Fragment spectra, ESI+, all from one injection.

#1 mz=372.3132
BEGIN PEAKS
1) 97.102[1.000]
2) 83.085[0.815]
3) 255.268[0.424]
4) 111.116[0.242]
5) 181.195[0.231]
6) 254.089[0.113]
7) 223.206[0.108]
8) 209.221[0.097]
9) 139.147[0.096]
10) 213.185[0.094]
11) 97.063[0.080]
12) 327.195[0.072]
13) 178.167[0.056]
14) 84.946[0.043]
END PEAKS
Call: Composition C21H42NO4+; not identified further. Retention time: 6.8 min.
Annotated peaks: 83.085: C6H11+ | 97.102: C7H13+ | 111.116: C8H15+ | 139.147: C10H19+ | 181.195: C13H25+ | 213.185: C13H25O2+ | 223.206: C15H27O+ | 255.268: C17H35O+

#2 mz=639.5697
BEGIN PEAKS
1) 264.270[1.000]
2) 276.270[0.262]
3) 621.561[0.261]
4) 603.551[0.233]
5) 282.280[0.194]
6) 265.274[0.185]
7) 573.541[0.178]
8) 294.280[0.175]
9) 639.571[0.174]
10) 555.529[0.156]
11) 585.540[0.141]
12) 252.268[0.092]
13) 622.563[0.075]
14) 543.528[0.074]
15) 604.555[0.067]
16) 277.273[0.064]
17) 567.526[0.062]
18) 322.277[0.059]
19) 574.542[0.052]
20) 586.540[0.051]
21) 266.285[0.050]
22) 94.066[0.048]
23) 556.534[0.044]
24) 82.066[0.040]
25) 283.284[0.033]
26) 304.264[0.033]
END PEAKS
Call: Ion C38H75N2O5+, likely [M+H]+ of C38H74N2O5; structure open. Retention time: 7.1 min.
Annotated peaks: 82.066: C5H8N+ | 94.066: C6H8N+ | 252.268: C17H34N+ | 264.270: C18H34N+ | 266.285: C18H36N+ | 276.270: C19H34N+ | 282.280: C18H36NO+ | 294.280: C19H36NO+ | 322.277: C20H36NO2+ | 543.528: C36H67N2O+ | 555.529: C37H67N2O+ | 567.526: C38H67N2O+ | 585.540: C38H69N2O2+ | 586.540: C35H72NO5+ | 603.551: C38H71N2O3+ | 621.561: C38H73N2O4+ | 639.571: C38H75N2O5+ precursor

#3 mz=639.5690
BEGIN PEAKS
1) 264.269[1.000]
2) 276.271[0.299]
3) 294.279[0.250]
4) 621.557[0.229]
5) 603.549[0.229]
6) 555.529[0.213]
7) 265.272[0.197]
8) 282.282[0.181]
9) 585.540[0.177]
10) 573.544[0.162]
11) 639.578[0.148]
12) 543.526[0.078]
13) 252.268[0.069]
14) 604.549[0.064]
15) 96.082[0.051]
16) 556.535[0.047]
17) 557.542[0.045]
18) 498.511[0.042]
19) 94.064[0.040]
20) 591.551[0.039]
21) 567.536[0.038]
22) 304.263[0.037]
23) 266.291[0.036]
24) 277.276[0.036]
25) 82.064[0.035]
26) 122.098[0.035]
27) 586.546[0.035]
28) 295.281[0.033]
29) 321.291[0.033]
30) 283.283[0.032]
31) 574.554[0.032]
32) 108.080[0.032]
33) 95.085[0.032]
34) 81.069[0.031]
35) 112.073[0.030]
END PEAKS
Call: Ion C38H75N2O5+, likely [M+H]+ of C38H74N2O5; structure open. Retention time: 7.5 min.
Annotated peaks: 96.082: C6H10N+ | 252.268: C17H34N+ | 264.269: C18H34N+ | 276.271: C19H34N+ | 294.279: C19H36NO+ | 543.526: C36H67N2O+ | 555.529: C37H67N2O+ | 557.542: C37H69N2O+ | 573.544: C35H73O5+ | 585.540: C38H69N2O2+ | 603.549: C38H71N2O3+ | 621.557: C38H73N2O4+

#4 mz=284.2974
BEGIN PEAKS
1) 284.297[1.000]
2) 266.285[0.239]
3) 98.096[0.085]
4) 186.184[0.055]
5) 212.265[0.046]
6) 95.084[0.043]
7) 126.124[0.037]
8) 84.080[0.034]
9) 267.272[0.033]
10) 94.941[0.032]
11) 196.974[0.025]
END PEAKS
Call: Ion C18H38NO+, likely [M+H]+ of C18H37NO; structure open. Retention time: 7.5 min.
Annotated peaks: 84.080: C5H10N+ | 95.084: C7H11+ | 98.096: C6H12N+ | 186.184: C11H24NO+ | 266.285: C18H36N+ | 284.297: C18H38NO+ precursor

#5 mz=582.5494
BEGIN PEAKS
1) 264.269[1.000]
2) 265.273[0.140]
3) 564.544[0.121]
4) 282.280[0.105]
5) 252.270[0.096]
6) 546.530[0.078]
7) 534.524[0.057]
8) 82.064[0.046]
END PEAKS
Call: [M+H]+ of Cer 36:1;O3, C36H71NO4. Retention time: 9.1 min.
Annotated peaks: 82.064: C5H8N+ | 252.270: C17H34N+ | 264.269: C18H34N+ | 282.280: C18H36NO+ | 534.524: C35H68NO2+ | 546.530: C36H68NO2+

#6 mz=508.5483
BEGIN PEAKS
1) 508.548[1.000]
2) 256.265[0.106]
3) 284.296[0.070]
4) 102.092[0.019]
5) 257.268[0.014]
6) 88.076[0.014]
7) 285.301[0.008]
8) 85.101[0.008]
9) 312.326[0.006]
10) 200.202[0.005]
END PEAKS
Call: Ion C34H70NO+, likely [M+H]+ of C34H69NO; structure open. Class: Fatty Acyls. Retention time: 9.6 min.
Chance of each structure for C34H69NO [M+H]+: N-octadecylhexadecanamide, CCCCCCCCCCCCCCCCCCNC(=O)CCCCCCCCCCCCCCC, p=0.51 | N-hexadecyloctadecanamide, CCCCCCCCCCCCCCCCCC(=O)NCCCCCCCCCCCCCCCC, p=0.10 | none of these, p=0.39
Annotated peaks: 85.101: C6H13+ | 88.076: C4H10NO+ | 102.092: C5H12NO+ | 200.202: C12H26NO+ | 256.265: C16H34NO+ | 284.296: C18H38NO+ | 312.326: C20H42NO+ | 508.548: C34H70NO+ precursor

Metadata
MS platform: Maxis II HD
Preparation in this study: Commercial lipid standards diluted in solvent, 5 uL injected, positive ion mode on a Maxis II HD qTOF.
Method: positive mode, Maxis II HD qTOF
Run type: standard
Project: Lipid standards and lipid mixtures
